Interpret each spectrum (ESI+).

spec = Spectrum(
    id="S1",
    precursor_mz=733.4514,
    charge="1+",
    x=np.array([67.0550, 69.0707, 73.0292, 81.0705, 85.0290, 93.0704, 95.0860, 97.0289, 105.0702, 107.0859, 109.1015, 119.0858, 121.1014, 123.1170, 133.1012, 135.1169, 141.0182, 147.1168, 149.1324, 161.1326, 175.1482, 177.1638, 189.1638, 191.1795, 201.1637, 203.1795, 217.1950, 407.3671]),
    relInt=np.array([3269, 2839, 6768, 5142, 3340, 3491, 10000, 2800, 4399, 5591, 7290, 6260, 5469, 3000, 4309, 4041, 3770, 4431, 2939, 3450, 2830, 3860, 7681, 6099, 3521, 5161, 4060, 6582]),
    assignment=["C5H7+", "C5H9+", "C3H5O2+", "C6H9+", "C4H5O2+", "C7H9+", "C7H11+", "C5H5O2+", "C8H9+", "C8H11+", "C8H13+", "C9H11+", "C9H13+", "C9H15+", "C10H13+", "C10H15+", "C6H5O4+", "C11H15+", "C11H17+", "C12H17+", "C13H19+", "C13H21+", "C14H21+", "C14H23+", "C15H21+", "C15H23+", "C16H25+", "C30H47+"]
)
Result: Composition C41H65O11+; not identified further. Collision energy 27.5.

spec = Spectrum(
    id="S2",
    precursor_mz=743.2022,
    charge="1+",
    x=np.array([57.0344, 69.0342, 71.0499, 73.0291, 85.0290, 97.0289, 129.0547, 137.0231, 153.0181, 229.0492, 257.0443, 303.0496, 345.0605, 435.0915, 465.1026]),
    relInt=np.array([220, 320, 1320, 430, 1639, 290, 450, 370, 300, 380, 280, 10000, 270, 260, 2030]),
    assignment=["", "", "C4H7O+", "C3H5O2+", "C4H5O2+", "", "C6H9O3+", "", "", "", "", "C15H11O7+", "", "", "C21H21O12+"]
)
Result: Composition C32H39O20+; not identified further. Class: Flavonoids. Collision energy 27.5.

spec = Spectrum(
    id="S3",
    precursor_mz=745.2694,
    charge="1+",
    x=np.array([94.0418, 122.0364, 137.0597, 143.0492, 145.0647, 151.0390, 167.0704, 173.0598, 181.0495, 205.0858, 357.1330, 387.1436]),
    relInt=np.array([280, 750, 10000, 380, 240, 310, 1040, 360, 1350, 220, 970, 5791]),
    assignment=["", "", "C8H9O2+", "", "", "", "C9H11O3+", "", "C9H9O4+", "", "C20H21O6+", "C21H23O7+"]
)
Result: Formula C37H44O16 ([M+H]+), rings plus double bonds: 16. No structure assigned. Collision energy 27.5.

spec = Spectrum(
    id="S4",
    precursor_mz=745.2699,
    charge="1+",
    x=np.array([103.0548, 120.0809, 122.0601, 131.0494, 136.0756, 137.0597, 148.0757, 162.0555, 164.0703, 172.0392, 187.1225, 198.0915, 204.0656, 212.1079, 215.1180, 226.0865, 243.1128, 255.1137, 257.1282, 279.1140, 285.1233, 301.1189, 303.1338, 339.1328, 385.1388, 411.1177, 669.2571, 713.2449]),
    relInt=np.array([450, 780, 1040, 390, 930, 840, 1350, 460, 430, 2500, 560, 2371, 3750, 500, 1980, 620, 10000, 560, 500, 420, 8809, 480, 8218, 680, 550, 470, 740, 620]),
    assignment=["C8H7+", "C8H10N+", "C7H8NO+", "", "C8H10NO+", "C8H9O2+", "C9H10NO+", "C9H8NO2+", "C9H10NO2+", "C10H6NO2+", "C12H15N2+", "C13H12NO+", "C11H10NO3+", "C14H14NO+", "C13H15N2O+", "C14H12NO2+", "C14H15N2O2+", "C15H15N2O2+", "C15H17N2O2+", "C17H15N2O2+", "C16H17N2O3+", "C16H17N2O4+", "C16H19N2O4+", "", "C20H21N2O6+", "C21H19N2O7+", "", "C37H37N4O11+"]
)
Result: Likely formula C38H40N4O12 ([M+H]+, ion C38H41N4O12+). Class: Tetrapyrroles and derivatives. Collision energy 27.5.
Ranked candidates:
COC(=O)C1C(=O)c2c([nH]c(Cc3[nH]c(C=O)c(C)c3CCOC(=O)CC(=O)O)c2C)C1c1[nH]c(C=C2NC(=O)C(C3CO3)=C2C)c(C)c1CCC(=O)O as [M+H]+ (in silico), p=0.18
COC(=O)C1C(=O)c2c([nH]c(Cc3[nH]c(C=O)c(C)c3CCOC(=O)CC(=O)O)c2C)C1c1[nH]c(C=C2NC(=O)C(C(O)CO)=C2C)c(C)c1CCC(=O)O as [M+H-H2O]+, p=0.04
none of these, p=0.78

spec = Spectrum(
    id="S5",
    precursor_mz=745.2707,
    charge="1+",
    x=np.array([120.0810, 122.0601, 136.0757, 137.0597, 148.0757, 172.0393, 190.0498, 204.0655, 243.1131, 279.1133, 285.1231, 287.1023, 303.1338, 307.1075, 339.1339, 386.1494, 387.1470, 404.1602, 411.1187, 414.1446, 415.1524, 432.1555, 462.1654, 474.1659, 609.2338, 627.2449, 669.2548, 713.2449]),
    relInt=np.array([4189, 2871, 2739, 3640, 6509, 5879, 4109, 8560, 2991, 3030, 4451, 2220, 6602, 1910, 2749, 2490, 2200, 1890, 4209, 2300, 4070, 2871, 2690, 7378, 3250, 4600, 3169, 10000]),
    assignment=["", "C7H8NO+", "C8H10NO+", "", "C9H10NO+", "C10H6NO2+", "C10H8NO3+", "C11H10NO3+", "C14H15N2O2+", "C17H15N2O2+", "C16H17N2O3+", "C15H15N2O4+", "C16H19N2O4+", "C18H15N2O3+", "C19H19N2O4+", "", "", "C23H22N3O4+", "C21H19N2O7+", "C24H20N3O4+", "C24H21N3O4+•", "C24H22N3O5+", "C25H24N3O6+", "C26H24N3O6+", "", "", "C36H37N4O9+", "C37H37N4O11+"]
)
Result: Level 3: related to the [M+H]+ ion of Sao-PxB, C=CC1=C(C)C(=Cc2[nH]c(C3c4[nH]c(Cc5[nH]c(C=O)c(C)c5CCOC(=O)CC(=O)O)c(C)c4C(=O)C3C(=O)OC)c(CCC(=O)O)c2C)NC1=O, with +O (+15.9949 Da). (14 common, 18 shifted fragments) Likely C38H40N4O12, observed as [M+H]+. The formula is firmer than the structure. Collision energy 27.5.

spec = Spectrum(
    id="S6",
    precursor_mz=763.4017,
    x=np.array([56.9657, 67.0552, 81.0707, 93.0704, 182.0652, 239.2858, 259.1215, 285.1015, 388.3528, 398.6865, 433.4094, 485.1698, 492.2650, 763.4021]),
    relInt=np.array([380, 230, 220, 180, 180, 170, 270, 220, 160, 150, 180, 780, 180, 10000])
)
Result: Not annotated. Collision energy 27.5.

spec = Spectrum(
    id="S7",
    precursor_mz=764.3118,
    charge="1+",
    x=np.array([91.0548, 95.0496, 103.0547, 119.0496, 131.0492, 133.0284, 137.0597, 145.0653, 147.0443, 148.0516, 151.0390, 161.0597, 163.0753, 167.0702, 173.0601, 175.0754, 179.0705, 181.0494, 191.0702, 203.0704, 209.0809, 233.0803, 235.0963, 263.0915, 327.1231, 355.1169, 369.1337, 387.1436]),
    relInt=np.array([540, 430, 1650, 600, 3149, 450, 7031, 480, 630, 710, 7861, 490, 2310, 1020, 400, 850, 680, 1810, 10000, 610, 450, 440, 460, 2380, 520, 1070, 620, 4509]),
    assignment=["C7H7+", "C6H7O+", "C8H7+", "C8H7O+", "C9H7O+", "C8H5O2+", "C8H9O2+", "C10H9O+", "C9H7O2+", "", "C8H7O3+", "C10H9O2+", "C10H11O2+", "C9H11O3+", "C11H9O2+", "C11H11O2+", "C10H11O3+", "C9H9O4+", "C11H11O3+", "C12H11O3+", "C11H13O4+", "C13H13O4+", "C13H15O4+", "C14H15O5+", "C19H19O5+", "C20H19O6+", "C21H21O6+", "C21H23O7+"]
)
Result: Likely formula C37H46O16 ([M+NH4]+, ion C37H50NO16+). Class: Lignan glycosides. Collision energy 27.5.

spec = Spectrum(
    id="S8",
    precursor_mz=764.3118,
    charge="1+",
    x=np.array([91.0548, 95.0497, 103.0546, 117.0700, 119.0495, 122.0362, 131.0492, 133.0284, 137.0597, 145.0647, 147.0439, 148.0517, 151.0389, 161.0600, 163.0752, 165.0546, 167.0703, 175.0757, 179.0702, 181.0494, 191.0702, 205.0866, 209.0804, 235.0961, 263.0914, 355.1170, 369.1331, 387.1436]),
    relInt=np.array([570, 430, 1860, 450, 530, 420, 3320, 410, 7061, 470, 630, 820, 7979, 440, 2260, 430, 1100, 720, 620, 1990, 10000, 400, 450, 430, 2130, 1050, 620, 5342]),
    assignment=["C7H7+", "C6H7O+", "C8H7+", "C9H9+", "C8H7O+", "", "C9H7O+", "C8H5O2+", "C8H9O2+", "C10H9O+", "C9H7O2+", "", "C8H7O3+", "C10H9O2+", "C10H11O2+", "C9H9O3+", "C9H11O3+", "C11H11O2+", "C10H11O3+", "C9H9O4+", "C11H11O3+", "C12H13O3+", "C11H13O4+", "C13H15O4+", "C14H15O5+", "C20H19O6+", "C21H21O6+", "C21H23O7+"]
)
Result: Likely formula C37H46O16 ([M+NH4]+, ion C37H50NO16+). Class: Lignan glycosides. Collision energy 27.5.

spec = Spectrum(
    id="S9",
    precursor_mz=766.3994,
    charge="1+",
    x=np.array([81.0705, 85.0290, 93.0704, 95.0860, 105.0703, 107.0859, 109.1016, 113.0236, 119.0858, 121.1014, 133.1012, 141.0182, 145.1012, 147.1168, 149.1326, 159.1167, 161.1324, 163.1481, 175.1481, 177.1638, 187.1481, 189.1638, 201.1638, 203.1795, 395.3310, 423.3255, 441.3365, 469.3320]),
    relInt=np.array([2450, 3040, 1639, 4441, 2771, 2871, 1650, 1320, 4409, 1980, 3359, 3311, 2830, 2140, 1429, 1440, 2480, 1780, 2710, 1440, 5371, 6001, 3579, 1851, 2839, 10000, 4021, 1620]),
    assignment=["C6H9+", "C4H5O2+", "C7H9+", "C7H11+", "C8H9+", "C8H11+", "C8H13+", "C5H5O3+", "C9H11+", "C9H13+", "C10H13+", "C6H5O4+", "C11H13+", "C11H15+", "C11H17+", "C12H15+", "C12H17+", "C12H19+", "C13H19+", "C13H21+", "C14H19+", "C14H21+", "C15H21+", "C15H23+", "C28H43O+", "C29H43O2+", "C29H45O3+", "C30H45O4+"]
)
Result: Likely formula C39H56O14 ([M+NH4]+, ion C39H60NO14+). Collision energy 27.5.

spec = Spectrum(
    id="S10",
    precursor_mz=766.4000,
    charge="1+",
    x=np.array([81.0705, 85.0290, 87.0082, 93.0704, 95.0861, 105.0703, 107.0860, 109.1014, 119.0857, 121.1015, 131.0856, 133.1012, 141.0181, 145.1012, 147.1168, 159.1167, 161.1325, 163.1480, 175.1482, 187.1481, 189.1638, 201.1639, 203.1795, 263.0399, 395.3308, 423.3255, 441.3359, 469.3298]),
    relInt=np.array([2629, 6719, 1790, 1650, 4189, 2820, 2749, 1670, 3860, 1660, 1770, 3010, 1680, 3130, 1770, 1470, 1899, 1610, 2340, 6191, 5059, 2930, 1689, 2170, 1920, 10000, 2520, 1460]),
    assignment=["C6H9+", "C4H5O2+", "C3H3O3+", "C7H9+", "C7H11+", "C8H9+", "C8H11+", "C8H13+", "C9H11+", "C9H13+", "C10H11+", "C10H13+", "C6H5O4+", "C11H13+", "C11H15+", "C12H15+", "C12H17+", "C12H19+", "C13H19+", "C14H19+", "C14H21+", "C15H21+", "C15H23+", "C9H11O9+", "C28H43O+", "C29H43O2+", "C29H45O3+", "C30H45O4+"]
)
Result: Likely formula C39H56O14 ([M+NH4]+, ion C39H60NO14+). Collision energy 27.5.

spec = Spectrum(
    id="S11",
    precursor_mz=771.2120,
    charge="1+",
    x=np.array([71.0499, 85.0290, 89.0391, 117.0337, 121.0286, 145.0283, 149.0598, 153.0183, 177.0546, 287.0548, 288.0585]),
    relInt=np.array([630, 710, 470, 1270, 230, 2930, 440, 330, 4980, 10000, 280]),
    assignment=["C4H7O+", "C4H5O2+", "C7H5+", "C8H5O+", "", "C9H5O2+", "C9H9O2+", "", "C10H9O3+", "C15H11O6+", ""]
)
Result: Composition C37H39O18+; not identified further. Class: Flavonoids. Collision energy 27.5.

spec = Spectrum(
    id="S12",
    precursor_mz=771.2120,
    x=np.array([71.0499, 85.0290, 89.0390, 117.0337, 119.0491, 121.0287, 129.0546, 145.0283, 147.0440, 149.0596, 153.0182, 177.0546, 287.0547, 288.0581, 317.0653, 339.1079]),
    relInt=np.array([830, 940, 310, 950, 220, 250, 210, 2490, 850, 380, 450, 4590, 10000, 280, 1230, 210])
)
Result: No confident match or formula. Collision energy 27.5.

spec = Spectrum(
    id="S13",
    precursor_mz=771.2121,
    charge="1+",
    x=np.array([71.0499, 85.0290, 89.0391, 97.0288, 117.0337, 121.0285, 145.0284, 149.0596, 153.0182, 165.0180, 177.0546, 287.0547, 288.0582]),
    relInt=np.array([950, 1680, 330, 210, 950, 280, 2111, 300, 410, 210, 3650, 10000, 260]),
    assignment=["C4H7O+", "C4H5O2+", "", "", "C8H5O+", "", "C9H5O2+", "", "C7H5O4+", "", "C10H9O3+", "C15H11O6+", ""]
)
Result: Composition C37H39O18+; not identified further. Class: Flavonoids. Collision energy 27.5.

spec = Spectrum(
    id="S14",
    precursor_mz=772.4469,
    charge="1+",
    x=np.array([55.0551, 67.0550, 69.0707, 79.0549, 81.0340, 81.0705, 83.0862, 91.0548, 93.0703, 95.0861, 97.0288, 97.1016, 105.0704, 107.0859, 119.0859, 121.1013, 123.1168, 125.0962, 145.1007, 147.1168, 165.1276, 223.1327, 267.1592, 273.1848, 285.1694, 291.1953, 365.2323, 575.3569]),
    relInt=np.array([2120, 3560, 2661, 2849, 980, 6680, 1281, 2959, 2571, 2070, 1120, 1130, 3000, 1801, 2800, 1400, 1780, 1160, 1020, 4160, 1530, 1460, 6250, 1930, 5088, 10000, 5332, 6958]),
    assignment=["C4H7+", "C5H7+", "C5H9+", "C6H7+", "C5H5O+", "C6H9+", "C6H11+", "C7H7+", "C7H9+", "C7H11+", "C5H5O2+", "C7H13+", "C8H9+", "C8H11+", "C9H11+", "C9H13+", "C9H15+", "C8H13O+", "C11H13+", "C11H15+", "C11H17O+", "C13H19O3+", "C15H23O4+", "C18H25O2+", "C15H25O5+", "C18H27O3+", "C21H33O5+", "C33H51O8+"]
)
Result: Likely formula C39H62O14 ([M+NH4]+, ion C39H66NO14+). Collision energy 27.5.

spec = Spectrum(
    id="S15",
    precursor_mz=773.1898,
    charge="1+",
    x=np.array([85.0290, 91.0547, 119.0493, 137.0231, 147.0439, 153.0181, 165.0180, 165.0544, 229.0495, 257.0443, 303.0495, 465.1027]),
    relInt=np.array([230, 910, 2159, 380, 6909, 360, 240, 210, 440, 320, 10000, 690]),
    assignment=["", "C7H7+", "C8H7O+", "", "C9H7O2+", "", "", "", "C13H9O4+", "", "C15H11O7+", "C21H21O12+"]
)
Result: Likely formula C36H36O19 ([M+H]+, ion C36H37O19+). Class: Flavonoids. Collision energy 27.5.

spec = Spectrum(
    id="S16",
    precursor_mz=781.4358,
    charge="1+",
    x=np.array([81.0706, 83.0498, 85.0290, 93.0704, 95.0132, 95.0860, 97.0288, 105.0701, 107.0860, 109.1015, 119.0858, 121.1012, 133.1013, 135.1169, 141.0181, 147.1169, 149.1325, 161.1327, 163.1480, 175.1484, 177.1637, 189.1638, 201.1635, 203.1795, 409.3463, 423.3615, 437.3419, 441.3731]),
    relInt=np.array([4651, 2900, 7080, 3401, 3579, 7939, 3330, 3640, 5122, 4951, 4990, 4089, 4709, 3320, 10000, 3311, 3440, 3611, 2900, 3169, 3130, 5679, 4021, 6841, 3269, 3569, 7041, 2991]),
    assignment=["C6H9+", "C5H7O+", "C4H5O2+", "C7H9+", "", "C7H11+", "C5H5O2+", "C8H9+", "C8H11+", "C8H13+", "C9H11+", "C9H13+", "C10H13+", "C10H15+", "C6H5O4+", "C11H15+", "C11H17+", "C12H17+", "C12H19+", "C13H19+", "C13H21+", "C14H21+", "C15H21+", "C15H23+", "C29H45O+", "", "C30H45O2+", ""]
)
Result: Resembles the [M+H]+ spectrum of Cauloside C (CC1(C)CCC2(C(=O)O)CCC3(C)C(=CCC4C5(C)CCC(OC6OCC(O)C(O)C6OC6OC(CO)C(O)C(O)C6O)C(C)(CO)C5CCC43C)C2C1, m/z 767.4576); the precursor differs by +O -H2. 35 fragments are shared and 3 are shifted. Formula C41H64O14, [M+H]+. Most simply CH2 oxidized to a carbonyl, position undetermined. The formula is firmer than the structure. Collision energy 27.5.

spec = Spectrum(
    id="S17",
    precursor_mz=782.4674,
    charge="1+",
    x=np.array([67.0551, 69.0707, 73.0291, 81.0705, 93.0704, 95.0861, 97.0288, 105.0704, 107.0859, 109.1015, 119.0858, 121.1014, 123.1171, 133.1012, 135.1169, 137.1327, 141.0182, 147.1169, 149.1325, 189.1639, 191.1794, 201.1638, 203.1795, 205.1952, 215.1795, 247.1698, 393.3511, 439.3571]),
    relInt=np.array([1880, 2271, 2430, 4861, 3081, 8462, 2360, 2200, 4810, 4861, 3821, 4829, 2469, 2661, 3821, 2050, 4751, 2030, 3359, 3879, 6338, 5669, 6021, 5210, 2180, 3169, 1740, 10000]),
    assignment=["C5H7+", "C5H9+", "", "C6H9+", "C7H9+", "C7H11+", "C5H5O2+", "C8H9+", "C8H11+", "C8H13+", "C9H11+", "C9H13+", "C9H15+", "C10H13+", "C10H15+", "C10H17+", "C6H5O4+", "C11H15+", "C11H17+", "C14H21+", "C14H23+", "C15H21+", "C15H23+", "C15H25+", "C16H23+", "C16H23O2+", "C29H45+", "C30H47O2+"]
)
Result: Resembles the [M+NH4]+ spectrum of Zingibroside R1 (CC1(C)CCC2(C(=O)O)CCC3(C)C(=CCC4C5(C)CCC(OC6OC(C(=O)O)C(O)C(O)C6OC6OC(CO)C(O)C(O)C6O)C(C)(C)C5CCC43C)C2C1, m/z 812.4791); the precursor differs by -CH2O. 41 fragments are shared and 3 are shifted. Ion C41H68NO13+, neutral C41H64O13. Collision energy 27.5.

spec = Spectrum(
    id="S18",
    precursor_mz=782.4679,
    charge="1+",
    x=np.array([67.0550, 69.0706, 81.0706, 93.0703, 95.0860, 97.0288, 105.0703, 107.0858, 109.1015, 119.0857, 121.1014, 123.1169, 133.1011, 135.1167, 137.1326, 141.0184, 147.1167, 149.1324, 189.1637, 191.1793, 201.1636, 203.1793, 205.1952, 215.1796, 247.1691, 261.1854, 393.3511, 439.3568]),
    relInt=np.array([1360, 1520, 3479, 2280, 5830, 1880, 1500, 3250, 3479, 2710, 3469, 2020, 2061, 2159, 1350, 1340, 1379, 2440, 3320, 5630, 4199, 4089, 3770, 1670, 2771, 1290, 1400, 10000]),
    assignment=["C5H7+", "C5H9+", "C6H9+", "C7H9+", "C7H11+", "C5H5O2+", "C8H9+", "C8H11+", "C8H13+", "C9H11+", "C9H13+", "C9H15+", "C10H13+", "C10H15+", "C10H17+", "C6H5O4+", "C11H15+", "C11H17+", "C14H21+", "C14H23+", "C15H21+", "C15H23+", "C15H25+", "C16H23+", "C16H23O2+", "C17H25O2+", "C29H45+", "C30H47O2+"]
)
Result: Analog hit: Zingibroside R1 | CC1(C)CCC2(C(=O)O)CCC3(C)C(=CCC4C5(C)CCC(OC6OC(C(=O)O)C(O)C(O)C6OC6OC(CO)C(O)C(O)C6O)C(C)(C)C5CCC43C)C2C1 | [M+NH4]+ | delta -30.0106 | -CH2O. 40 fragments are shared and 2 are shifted. So [M+NH4]+ of C41H64O13. Collision energy 27.5.

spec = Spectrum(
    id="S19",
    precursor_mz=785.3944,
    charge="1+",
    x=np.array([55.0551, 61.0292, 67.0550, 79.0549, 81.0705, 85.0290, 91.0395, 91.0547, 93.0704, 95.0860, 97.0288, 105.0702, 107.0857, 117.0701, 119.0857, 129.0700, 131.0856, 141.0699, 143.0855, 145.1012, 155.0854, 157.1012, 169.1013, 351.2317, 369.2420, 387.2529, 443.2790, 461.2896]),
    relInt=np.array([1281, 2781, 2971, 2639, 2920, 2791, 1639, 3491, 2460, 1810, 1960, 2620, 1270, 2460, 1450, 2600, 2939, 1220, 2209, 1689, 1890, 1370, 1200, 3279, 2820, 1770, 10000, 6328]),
    assignment=["C4H7+", "C2H5O2+", "C5H7+", "C6H7+", "C6H9+", "C4H5O2+", "C3H7O3+", "C7H7+", "C7H9+", "C7H11+", "C5H5O2+", "C8H9+", "C8H11+", "C9H9+", "C9H11+", "C10H9+", "C10H11+", "C11H9+", "C11H11+", "C11H13+", "C12H11+", "C12H13+", "C13H13+", "C24H31O2+", "C24H33O3+", "C24H35O4+", "C27H39O5+", "C27H41O6+"]
)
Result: Composition C39H61O16+; not identified further. Collision energy 27.5.

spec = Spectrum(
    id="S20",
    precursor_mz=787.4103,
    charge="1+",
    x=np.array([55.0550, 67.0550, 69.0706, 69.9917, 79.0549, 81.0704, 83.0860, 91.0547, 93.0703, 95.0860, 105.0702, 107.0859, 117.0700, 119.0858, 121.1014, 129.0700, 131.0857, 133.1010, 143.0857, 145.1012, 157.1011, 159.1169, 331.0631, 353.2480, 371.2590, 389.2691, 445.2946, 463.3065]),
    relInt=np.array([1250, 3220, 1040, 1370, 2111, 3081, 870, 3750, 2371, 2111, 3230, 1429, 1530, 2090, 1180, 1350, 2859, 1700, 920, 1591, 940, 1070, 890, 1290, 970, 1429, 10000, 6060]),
    assignment=["C4H7+", "C5H7+", "C5H9+", "", "C6H7+", "C6H9+", "C6H11+", "C7H7+", "C7H9+", "C7H11+", "C8H9+", "C8H11+", "C9H9+", "C9H11+", "C9H13+", "C10H9+", "C10H11+", "C10H13+", "C11H11+", "C11H13+", "C12H13+", "C12H15+", "", "C24H33O2+", "C24H35O3+", "C24H37O4+", "C27H41O5+", "C27H43O6+"]
)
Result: Likely formula C39H62O16 ([M+H]+, ion C39H63O16+). Class: Steroids and steroid derivatives. Collision energy 27.5.

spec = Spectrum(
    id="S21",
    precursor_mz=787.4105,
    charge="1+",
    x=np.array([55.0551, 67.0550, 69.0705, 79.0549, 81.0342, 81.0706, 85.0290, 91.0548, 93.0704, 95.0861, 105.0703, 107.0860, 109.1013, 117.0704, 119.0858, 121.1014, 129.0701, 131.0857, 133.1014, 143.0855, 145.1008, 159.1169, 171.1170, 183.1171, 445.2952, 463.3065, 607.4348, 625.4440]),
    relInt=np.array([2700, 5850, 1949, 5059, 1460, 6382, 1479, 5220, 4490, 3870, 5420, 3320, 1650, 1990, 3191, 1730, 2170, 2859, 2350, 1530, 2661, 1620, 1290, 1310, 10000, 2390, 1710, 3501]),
    assignment=["C4H7+", "C5H7+", "C5H9+", "C6H7+", "C5H5O+", "C6H9+", "C4H5O2+", "C7H7+", "C7H9+", "C7H11+", "C8H9+", "C8H11+", "C8H13+", "C9H9+", "C9H11+", "C9H13+", "C10H9+", "C10H11+", "C10H13+", "C11H11+", "C11H13+", "C12H15+", "C13H15+", "C14H15+", "C27H41O5+", "C27H43O6+", "", ""]
)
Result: Likely formula C39H62O16 ([M+H]+, ion C39H63O16+). Class: Steroids and steroid derivatives. Collision energy 27.5.

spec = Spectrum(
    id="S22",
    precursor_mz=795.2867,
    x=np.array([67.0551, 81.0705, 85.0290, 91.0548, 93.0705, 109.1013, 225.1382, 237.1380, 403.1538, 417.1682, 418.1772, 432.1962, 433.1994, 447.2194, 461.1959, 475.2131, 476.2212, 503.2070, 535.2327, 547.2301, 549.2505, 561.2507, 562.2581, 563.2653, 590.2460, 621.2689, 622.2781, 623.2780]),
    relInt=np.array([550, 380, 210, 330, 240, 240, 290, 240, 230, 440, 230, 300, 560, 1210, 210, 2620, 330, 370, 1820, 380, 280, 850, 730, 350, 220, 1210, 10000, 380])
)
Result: Unknown. Collision energy 27.5.

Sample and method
Species named by the depositors: Sesbania cannabina
MS platform: Q Exactive
Title: Reference metabolome of Sesbania cannabina, several tissues, redundant spectra removed
